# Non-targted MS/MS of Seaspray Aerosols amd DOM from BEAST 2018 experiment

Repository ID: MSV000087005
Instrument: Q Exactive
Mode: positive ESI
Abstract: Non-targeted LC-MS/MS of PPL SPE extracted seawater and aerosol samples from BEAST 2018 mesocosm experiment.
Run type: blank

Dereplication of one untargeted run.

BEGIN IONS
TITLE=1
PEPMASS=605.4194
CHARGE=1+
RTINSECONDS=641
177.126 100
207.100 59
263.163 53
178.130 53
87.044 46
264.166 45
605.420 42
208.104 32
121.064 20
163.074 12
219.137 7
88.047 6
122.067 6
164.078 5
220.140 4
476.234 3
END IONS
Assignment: Ion C30H62NaO10+, likely [M+Na]+ of C30H62O10; structure open. Class: Organooxygen compounds. Another ion of the same compound would help confirm this. Estimated probability 0.93.

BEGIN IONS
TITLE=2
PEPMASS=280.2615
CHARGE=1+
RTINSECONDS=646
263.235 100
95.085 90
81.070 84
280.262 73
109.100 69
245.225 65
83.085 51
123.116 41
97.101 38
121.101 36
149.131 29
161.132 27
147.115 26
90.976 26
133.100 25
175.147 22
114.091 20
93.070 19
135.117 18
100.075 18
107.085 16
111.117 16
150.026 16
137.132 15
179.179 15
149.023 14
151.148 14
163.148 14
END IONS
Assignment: The ion is C18H34NO+. Class: Fatty Acyls. Estimated probability 0.99.

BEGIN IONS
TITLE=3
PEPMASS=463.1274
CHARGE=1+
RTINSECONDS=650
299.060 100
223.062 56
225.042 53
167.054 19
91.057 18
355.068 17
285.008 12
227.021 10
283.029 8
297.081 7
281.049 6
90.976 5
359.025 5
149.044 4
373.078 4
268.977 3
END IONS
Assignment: The ion is C23H22F3N2O3S+. Estimated probability 0.99.

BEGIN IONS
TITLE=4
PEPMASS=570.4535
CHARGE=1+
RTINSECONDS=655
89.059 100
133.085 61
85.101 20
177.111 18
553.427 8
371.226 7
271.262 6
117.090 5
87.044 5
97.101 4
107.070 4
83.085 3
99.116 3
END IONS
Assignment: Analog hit: Polidocanol | CCCCCCCCCCCCOCCOCCOCCOCCOCCOCCOCCOCCOCCO | [M+NH4]+ | delta -30.0106 | -CH2O. Ion C29H64NO9+, neutral C29H60O9. The formula is firmer than the structure.

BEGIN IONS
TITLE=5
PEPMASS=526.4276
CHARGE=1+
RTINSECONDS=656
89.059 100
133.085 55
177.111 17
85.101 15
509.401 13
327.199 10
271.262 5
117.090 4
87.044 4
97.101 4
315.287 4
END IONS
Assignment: Ion C27H60NO8+, likely [M+NH4]+ of C27H56O8; structure open. Class: Organooxygen compounds. Estimated probability 0.96.
Candidates for C27H56O8 [M+NH4]+, with the chance of each: CCCCCCCCCCCCCOCCOCCOCCOCCOCCOCCOCCO 0.19; CCCCCCCCCCCC(C)OCCOCCOCCOCCOCCOCCOCCO (in silico) 0.10; other 0.71
